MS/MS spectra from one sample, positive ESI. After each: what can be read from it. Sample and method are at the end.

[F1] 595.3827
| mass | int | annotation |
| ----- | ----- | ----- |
| 85.0269 | 3 |  |
| 127.0376 | 3 |  |
| 145.0469 | 4 |  |
| 147.1167 | 2 |  |
| 161.1308 | 16 | C12H17+ |
| 165.0904 | 3 |  |
| 253.1945 | 6 | C19H25+ |
| 271.2057 | 8 | C19H27O+ |
| 272.2080 | 3 |  |
| 289.2161 | 100 | C19H29O2+ |
| 290.2184 | 23 |  |
| 343.1348 | 4 |  |
| 413.3033 | 3 |  |
| 415.3175 | 2 |  |
| 433.3295 | 42 | C27H45O4+ |
| 434.3333 | 13 |  |
| 435.3352 | 3 |  |
| 595.3799 | 3 | C33H55O9+ precursor |
ID: Likely formula C33H54O9 ([M+H]+, ion C33H55O9+). Class: Steroids and steroid derivatives. Observed at 4.7 min.

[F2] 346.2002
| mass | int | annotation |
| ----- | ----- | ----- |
| 91.0539 | 26 | C7H7+ |
| 105.0334 | 18 | C7H5O+ |
| 105.0682 | 5 |  |
| 106.0360 | 6 |  |
| 109.0995 | 7 |  |
| 122.0954 | 100 | C8H12N+ |
| 123.1105 | 6 |  |
| 137.0580 | 5 |  |
| 155.0815 | 5 |  |
| 155.1080 | 6 |  |
| 173.1200 | 8 |  |
| 224.1638 | 55 | C13H22NO2+ |
| 225.1686 | 6 |  |
| 244.1317 | 9 | C15H18NO2+ |
| 346.2000 | 91 | C20H28NO4+ precursor |
ID: Composition C20H28NO4+; not identified further. Observed at 4.9 min.

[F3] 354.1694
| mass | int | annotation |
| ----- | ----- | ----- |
| 107.0846 | 4 |  |
| 115.0533 | 11 | C9H7+ |
| 137.0612 | 10 |  |
| 166.0787 | 4 |  |
| 171.1164 | 3 |  |
| 208.0894 | 4 |  |
| 209.0970 | 6 |  |
| 211.1096 | 9 | C15H15O+ |
| 224.0834 | 10 |  |
| 239.0688 | 3 |  |
| 239.1058 | 100 | C16H15O2+ |
| 240.1110 | 13 |  |
| 252.1942 | 5 |  |
| 325.2099 | 4 |  |
ID: Composition C21H24NO4+; not identified further. Observed at 4.9 min.

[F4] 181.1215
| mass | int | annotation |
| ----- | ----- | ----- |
| 79.0542 | 23 | C6H7+ |
| 81.0703 | 13 | C6H9+ |
| 91.0538 | 32 | C7H7+ loss of C4H10O2 |
| 93.0694 | 51 | C7H9+ loss of C4H8O2 |
| 95.0843 | 18 | C7H11+ loss of C4H6O2 |
| 105.0439 | 19 |  |
| 105.0693 | 48 | C8H9+ loss of C3H8O2 |
| 107.0847 | 88 | C8H11+ loss of C3H6O2 |
| 119.0595 | 10 |  |
| 119.0849 | 28 | C9H11+ loss of C2H6O2 |
| 121.0641 | 20 | C8H9O+ loss of C3H8O |
| 121.1001 | 55 | C9H13+ loss of C2H4O2 |
| 130.0759 | 11 |  |
| 135.1161 | 100 | C10H15+ loss of CH2O2 |
| 139.0738 | 19 | C8H11O2+ loss of C3H6 |
| 145.1004 | 36 | C11H13+ loss of 2 H2O |
| 163.1108 | 59 | C11H15O+ loss of H2O |
| 181.1221 | 50 | C11H17O2+ precursor |
ID: [M+H]+ of C11H16O2. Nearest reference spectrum Dihydroactinidiolide, CC1(C)CCCC2(C)OC(=O)C=C12; the fit is partial, so an isomer is as likely. Observed at 5.1 min.

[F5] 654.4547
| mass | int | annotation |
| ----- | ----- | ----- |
| 115.0859 | 10 | C5H11N2O+ |
| 187.1431 | 8 | C9H19N2O2+ |
| 199.1798 | 8 | C11H23N2O+ |
| 213.1572 | 17 |  |
| 215.1390 | 8 | C10H19N2O3+ |
| 216.1370 | 23 | C14H18NO+ |
| 227.1745 | 43 | C12H23N2O2+ |
| 311.2081 | 12 |  |
| 326.2426 | 38 | C17H32N3O3+ |
| 327.2451 | 8 |  |
| 329.2144 | 14 | C10H29N6O6+ |
| 424.2888 | 11 | C21H38N5O4+ |
| 440.3266 | 9 |  |
| 523.3568 | 9 | C26H47N6O5+ |
| 541.3719 | 16 | C31H49N4O4+ |
| 542.3781 | 10 |  |
| 636.4329 | 18 |  |
| 654.4506 | 100 | C32H60N7O7+ precursor |
ID: Likely formula C32H59N7O7 ([M+H]+, ion C32H60N7O7+). Observed at 5.1 min.

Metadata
Source given for the study: food metagenome
Mass spectrometer: maXis
Run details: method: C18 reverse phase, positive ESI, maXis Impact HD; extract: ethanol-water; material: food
Title: GFOP - Food - Plate1-26;28
Keywords: Food, Global FoodOmics, GFOP, Beverage
